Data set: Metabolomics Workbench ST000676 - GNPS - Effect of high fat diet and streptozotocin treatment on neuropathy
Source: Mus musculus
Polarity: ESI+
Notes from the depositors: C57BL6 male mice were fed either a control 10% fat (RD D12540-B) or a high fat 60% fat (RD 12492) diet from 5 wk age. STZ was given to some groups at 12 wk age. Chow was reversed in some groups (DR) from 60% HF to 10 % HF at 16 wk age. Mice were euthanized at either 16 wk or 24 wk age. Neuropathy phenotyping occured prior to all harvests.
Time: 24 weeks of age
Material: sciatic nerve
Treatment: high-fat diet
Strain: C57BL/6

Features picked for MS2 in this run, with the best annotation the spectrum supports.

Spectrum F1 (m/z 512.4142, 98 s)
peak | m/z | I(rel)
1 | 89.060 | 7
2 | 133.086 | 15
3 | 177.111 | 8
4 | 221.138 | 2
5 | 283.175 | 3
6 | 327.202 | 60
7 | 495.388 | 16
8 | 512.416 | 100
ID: Ion C26H58NO8+, likely [M+NH4]+ of C26H54O8; structure open. Likely class: Organooxygen compounds. Estimated probability 0.97.
Ranked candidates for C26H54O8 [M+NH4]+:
- Dodecylheptaglycol, CCCCCCCCCCCCOCCOCCOCCOCCOCCOCCOCCO: 0.18
- CCCCCCCCCCC(C)OCCOCCOCCOCCOCCOCCOCCO (in silico): 0.07
- CCCCCCCC(CCCC)OCCOCCOCCOCCOCCOCCOCCO: 0.06
- something else: 0.69

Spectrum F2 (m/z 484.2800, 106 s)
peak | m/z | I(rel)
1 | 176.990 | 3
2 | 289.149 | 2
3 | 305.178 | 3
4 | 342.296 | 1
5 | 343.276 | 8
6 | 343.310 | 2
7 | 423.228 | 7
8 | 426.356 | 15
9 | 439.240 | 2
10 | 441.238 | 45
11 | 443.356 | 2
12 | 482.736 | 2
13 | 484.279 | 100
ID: Ion formula C23H44NNaO6P+; adduct and structure open. Another ion of the same compound would help confirm this. Estimated probability 0.96.

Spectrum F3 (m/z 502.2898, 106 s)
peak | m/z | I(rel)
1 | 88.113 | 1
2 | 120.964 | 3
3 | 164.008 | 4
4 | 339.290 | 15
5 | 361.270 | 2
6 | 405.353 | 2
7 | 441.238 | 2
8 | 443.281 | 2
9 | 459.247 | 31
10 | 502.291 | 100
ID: [M+Na]+ of C23H46NO7P. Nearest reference: LPE 18:1; the fit is partial. Belongs to lysophosphatidylethanolamine.

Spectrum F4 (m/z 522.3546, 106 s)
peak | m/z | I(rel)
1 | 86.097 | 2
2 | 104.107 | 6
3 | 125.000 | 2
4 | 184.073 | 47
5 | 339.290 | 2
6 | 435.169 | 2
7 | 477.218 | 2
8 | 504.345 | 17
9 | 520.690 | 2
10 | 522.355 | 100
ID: lysophosphatidylcholine; LPC 18:1; C26H52NO7P; [M+H]+.

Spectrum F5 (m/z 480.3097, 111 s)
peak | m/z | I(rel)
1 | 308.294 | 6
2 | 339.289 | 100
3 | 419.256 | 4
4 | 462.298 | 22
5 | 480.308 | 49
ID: Fragments are those of a lysophosphatidylethanolamine. Mass fits LPE 18:1, C23H46NO7P, as [M+H]+.

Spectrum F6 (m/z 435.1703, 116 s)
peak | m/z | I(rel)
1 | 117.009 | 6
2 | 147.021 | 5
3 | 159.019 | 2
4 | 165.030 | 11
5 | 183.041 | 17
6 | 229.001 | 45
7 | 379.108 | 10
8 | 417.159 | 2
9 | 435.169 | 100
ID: Ion C19H33O7P2+, likely [M+H]+ of C19H32O7P2; structure open. Likely class: Benzene and substituted derivatives. Estimated probability 0.95.
Ranked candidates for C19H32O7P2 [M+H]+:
- CC(C)(C)c1ccc(OP2OCC(CO)(COP(O)O)CO2)c(C(C)(C)C)c1 (in silico): 0.20
- something else: 0.80

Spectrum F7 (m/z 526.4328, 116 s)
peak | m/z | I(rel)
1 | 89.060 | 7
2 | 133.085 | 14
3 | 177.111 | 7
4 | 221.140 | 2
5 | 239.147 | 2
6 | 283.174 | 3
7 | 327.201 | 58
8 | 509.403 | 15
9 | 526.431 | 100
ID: Ion C27H60NO8+, likely [M+NH4]+ of C27H56O8; structure open. Likely class: Organooxygen compounds. Estimated probability 0.92.

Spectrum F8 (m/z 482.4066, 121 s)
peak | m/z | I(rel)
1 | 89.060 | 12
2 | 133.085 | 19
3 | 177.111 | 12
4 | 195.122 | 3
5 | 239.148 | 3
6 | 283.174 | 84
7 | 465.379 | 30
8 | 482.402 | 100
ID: Ion C25H56NO7+, likely [M+NH4]+ of C25H52O7; structure open. Likely class: Organooxygen compounds. Estimated probability 0.94.
Ranked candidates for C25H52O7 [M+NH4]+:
- CCCCCCCCCCCCCOCCOCCOCCOCCOCCOCCO: 0.22
- CCCCCCCCCCCC(C)OCCOCCOCCOCCOCCOCCO (in silico): 0.10
- something else: 0.68

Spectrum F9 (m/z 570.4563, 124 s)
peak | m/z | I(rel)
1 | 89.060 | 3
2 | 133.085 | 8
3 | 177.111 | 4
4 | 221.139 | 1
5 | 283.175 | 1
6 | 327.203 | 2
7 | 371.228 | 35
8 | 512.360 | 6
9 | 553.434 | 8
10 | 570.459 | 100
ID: Ion C29H64NO9+, likely [M+NH4]+ of C29H60O9; structure open. Likely class: Organooxygen compounds. Estimated probability 0.95.
Ranked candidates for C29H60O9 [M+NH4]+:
- CCCCCCCCCCCC(C)OCCOCCOCCOCCOCCOCCOCCOCCO: 0.23
- CCCCCCCCCCCCCOCCOCCOCCOCCOCCOCCOCCOCCO: 0.06
- CCCCCCC(CCCCCC)OCCOCCOCCOCCOCCOCCOCCOCCO (in silico): 0.03
- something else: 0.68

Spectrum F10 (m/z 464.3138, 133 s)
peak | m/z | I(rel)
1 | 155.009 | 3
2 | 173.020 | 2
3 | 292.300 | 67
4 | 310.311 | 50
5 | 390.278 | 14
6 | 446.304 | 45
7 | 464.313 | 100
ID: Ion formula C23H47NO6P+; adduct and structure open. Likely class: Glycerophospholipids. Estimated probability 1.00.

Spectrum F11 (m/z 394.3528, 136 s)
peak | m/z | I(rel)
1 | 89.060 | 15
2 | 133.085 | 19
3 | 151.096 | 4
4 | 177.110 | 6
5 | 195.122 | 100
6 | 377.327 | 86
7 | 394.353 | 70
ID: Ion C21H48NO5+, likely [M+NH4]+ of C21H44O5; structure open. Likely class: Organooxygen compounds. Estimated probability 0.95.
Ranked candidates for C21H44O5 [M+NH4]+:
- 2-[2-[2-(2-tridecoxyethoxy)ethoxy]ethoxy]ethanol, CCCCCCCCCCCCCOCCOCCOCCOCCO: 0.26
- 2-[2-[2-[2-(11-methyldodecoxy)ethoxy]ethoxy]ethoxy]ethanol, CC(C)CCCCCCCCCCOCCOCCOCCOCCO: 0.03
- something else: 0.71

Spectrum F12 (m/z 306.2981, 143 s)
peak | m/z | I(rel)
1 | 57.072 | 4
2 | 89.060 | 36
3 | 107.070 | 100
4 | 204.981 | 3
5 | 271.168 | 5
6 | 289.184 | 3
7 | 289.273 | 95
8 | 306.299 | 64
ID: Ion C17H40NO3+, likely [M+NH4]+ of C17H36O3; structure open. Likely class: Organooxygen compounds. Estimated probability 0.95.
Ranked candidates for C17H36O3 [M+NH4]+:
- 2-(2-tridecoxyethoxy)ethanol, CCCCCCCCCCCCCOCCOCCO: 0.44
- 2-[2-(11-methyldodecoxy)ethoxy]ethanol, CC(C)CCCCCCCCCCOCCOCCO: 0.03
- something else: 0.53

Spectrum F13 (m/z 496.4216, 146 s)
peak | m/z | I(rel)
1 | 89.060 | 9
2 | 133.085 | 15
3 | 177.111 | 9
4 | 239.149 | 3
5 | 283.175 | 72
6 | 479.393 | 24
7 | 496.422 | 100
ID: Ion C26H58NO7+, likely [M+NH4]+ of C26H54O7; structure open. Likely class: Organooxygen compounds. Estimated probability 0.99.
Ranked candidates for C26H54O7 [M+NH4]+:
- 3,6,9,12,15,18-Hexaoxadotriacontan-1-ol, CCCCCCCCCCCCCCOCCOCCOCCOCCOCCOCCO: 0.30
- CCCCCCCCCCCCC(C)OCCOCCOCCOCCOCCOCCO (in silico): 0.07
- something else: 0.63

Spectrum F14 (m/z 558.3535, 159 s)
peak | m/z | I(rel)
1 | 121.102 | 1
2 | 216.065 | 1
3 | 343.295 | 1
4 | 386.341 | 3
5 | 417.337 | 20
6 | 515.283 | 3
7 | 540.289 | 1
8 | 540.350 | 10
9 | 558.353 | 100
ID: Fragments are those of a lysophosphatidylethanolamine. Mass fits LPE 24:4, C29H52NO7P, as [M+H]+.

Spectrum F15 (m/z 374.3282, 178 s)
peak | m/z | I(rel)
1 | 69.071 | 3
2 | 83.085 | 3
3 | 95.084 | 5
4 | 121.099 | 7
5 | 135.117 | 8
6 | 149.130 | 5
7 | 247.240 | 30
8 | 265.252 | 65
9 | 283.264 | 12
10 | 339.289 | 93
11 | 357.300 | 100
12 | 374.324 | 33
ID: [M+NH4]+ of MG 18:1, C21H40O4. Estimated probability 0.91.

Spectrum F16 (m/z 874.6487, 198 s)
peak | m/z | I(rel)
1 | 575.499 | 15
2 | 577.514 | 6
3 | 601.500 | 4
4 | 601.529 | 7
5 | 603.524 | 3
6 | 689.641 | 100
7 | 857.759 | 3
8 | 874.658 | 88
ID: Lipid: PS 42:1 (C48H92NO10P, [M+H]+).

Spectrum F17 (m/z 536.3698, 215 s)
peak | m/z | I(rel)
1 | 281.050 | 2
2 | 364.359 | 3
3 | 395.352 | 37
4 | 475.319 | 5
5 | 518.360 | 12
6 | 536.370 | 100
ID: Lipid: LPE 22:1 (C27H54NO7P, [M+H]+).

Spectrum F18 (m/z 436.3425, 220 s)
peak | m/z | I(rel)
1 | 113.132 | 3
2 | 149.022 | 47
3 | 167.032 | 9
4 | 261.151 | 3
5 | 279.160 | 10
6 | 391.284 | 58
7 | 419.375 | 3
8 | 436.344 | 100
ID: Ion C26H46NO4+, likely [M+NH4]+ of C26H42O4; structure open. Likely class: Benzene and substituted derivatives. Estimated probability 0.94.

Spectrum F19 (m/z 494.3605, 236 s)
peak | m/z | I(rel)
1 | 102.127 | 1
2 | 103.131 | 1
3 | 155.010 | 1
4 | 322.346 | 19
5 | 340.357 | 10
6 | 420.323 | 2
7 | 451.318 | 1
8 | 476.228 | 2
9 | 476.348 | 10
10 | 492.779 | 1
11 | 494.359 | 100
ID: [M+H]+ of LPE O-20:1, C25H52NO6P. Estimated probability 0.90.

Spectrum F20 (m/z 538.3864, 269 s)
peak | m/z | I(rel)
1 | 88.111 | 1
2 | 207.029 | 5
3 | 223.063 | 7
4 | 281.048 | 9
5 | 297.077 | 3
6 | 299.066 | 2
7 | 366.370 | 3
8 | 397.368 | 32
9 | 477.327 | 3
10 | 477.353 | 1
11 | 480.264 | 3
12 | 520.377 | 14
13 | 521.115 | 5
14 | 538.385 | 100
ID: [M+H]+ of LPE 22:0, C27H56NO7P (rule-based lipid annotation).

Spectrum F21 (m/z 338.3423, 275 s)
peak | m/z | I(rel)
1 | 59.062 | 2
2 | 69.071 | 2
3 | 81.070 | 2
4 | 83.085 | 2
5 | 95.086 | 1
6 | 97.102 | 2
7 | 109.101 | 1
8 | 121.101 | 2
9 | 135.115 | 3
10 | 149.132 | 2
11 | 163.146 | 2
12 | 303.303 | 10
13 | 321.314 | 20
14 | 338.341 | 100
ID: Ion formula C22H44NO+; adduct and structure open. Likely class: Fatty Acyls. Estimated probability 1.00.

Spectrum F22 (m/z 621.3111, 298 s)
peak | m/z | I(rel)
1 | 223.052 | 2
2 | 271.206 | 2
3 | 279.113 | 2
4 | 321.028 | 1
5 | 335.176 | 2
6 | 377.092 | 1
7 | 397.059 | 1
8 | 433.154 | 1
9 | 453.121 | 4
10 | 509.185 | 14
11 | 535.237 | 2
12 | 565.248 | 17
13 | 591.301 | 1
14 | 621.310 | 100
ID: Ion C33H51O7P2+, likely [M+H]+ of C33H50O7P2; structure open. Likely class: Benzene and substituted derivatives. Estimated probability 0.90.
Ranked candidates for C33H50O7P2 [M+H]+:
- CC(C)(C)c1ccc(OP2OCC3(CO2)COP(=O)(Oc2ccc(C(C)(C)C)cc2C(C)(C)C)OC3)c(C(C)(C)C)c1: 0.30
- CC(C)(C)c1ccc(OP2(=O)OCC3(CO2)COP(=O)(c2ccc(C(C)(C)C)cc2C(C)(C)C)OC3)c(C(C)(C)C)c1 (in silico): 0.04
- something else: 0.66

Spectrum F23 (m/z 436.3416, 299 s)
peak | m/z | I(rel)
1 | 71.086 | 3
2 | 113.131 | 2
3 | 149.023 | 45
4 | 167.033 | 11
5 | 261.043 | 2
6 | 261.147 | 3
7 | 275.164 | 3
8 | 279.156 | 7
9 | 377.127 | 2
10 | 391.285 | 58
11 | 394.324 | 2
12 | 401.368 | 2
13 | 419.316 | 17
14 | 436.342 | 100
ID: Ion C26H46NO4+, likely [M+NH4]+ of C26H42O4; structure open. Likely class: Benzene and substituted derivatives. Estimated probability 0.93.

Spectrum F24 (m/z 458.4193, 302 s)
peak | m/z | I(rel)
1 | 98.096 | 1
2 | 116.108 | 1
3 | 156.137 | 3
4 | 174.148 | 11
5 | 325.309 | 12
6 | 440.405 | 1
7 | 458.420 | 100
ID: Ion C27H56NO4+, likely [M+H]+ of C27H55NO4; structure open. Likely class: Fatty Acyls. Estimated probability 0.94.
Ranked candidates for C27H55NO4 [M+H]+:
- CCCCCCCCCCCCCCCCCC(=O)OC(C)CN(CC(C)O)CC(C)O (in silico): 0.10
- something else: 0.90

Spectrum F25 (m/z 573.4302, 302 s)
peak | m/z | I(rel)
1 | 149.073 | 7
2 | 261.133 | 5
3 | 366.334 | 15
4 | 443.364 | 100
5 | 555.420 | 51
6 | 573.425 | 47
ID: Ion C31H61N2O5S+, likely [M+H]+ of C31H60N2O5S; structure open. Likely class: Fatty Acyls. Estimated probability 0.95.
Ranked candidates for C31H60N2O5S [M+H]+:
- CCCCCCCCCCCCCCCCCCCC(=O)SCCNC(=O)CCNC(=O)C(O)C(C)(C)CO (in silico): 0.21
- something else: 0.79

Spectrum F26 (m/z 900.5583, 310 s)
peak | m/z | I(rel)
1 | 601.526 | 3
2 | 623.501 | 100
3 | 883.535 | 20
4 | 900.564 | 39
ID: PI 38:6, C47H79O13P, [M+NH4]+; phosphatidylinositol by its class-specific fragments.

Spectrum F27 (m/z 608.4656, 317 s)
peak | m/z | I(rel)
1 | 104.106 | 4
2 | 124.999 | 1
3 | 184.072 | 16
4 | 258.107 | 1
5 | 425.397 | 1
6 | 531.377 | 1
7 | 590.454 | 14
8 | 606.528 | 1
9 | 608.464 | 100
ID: LPC 24:0, C32H66NO7P, [M+H]+; lysophosphatidylcholine by its class-specific fragments.

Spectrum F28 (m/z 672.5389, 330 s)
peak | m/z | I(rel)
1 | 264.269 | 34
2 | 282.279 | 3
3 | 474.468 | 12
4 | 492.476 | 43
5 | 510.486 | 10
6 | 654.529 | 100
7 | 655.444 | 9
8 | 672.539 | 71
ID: [M+H]+ of HexCer 18:1;O2/14:0, C38H73NO8 (rule-based lipid annotation).

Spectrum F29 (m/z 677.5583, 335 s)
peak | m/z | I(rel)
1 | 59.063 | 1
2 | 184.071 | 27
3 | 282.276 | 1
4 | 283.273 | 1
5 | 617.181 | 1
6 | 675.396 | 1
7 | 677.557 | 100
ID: [M+H]+ of SM 32:0;O2, C37H77N2O6P (rule-based lipid annotation). Only the total of carbons and double bonds is known.

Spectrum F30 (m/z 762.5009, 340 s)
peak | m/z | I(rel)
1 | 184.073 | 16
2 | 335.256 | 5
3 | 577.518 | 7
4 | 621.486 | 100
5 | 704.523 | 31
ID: Ion formula C43H73NO8P+; adduct and structure open. Likely class: Glycerophospholipids. Estimated probability 0.99.

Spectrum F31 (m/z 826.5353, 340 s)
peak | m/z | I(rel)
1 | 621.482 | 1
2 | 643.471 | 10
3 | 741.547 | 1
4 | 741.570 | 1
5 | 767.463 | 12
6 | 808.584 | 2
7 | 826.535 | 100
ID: Ion C46H78NNaO8P+, likely [M+Na]+ of C46H78NO8P; structure open. Likely class: Glycerophospholipids. Estimated probability 0.98.

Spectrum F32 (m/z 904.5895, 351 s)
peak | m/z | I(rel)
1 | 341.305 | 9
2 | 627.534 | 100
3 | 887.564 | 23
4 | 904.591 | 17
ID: Lipid: PI 38:4 (C47H83O13P, [M+NH4]+). Only the total of carbons and double bonds is known.

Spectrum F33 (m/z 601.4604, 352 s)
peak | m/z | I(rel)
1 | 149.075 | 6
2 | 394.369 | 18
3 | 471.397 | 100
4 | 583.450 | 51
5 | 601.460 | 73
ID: Ion C33H65N2O5S+, likely [M+H]+ of C33H64N2O5S; structure open. Likely class: Fatty Acyls. Estimated probability 0.99.
Ranked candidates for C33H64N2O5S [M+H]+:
- CCCCCCCCCCCCCCCCCCCCCC(=O)SCCNC(=O)CCNC(=O)C(O)C(C)(C)CO (in silico): 0.19
- something else: 0.81
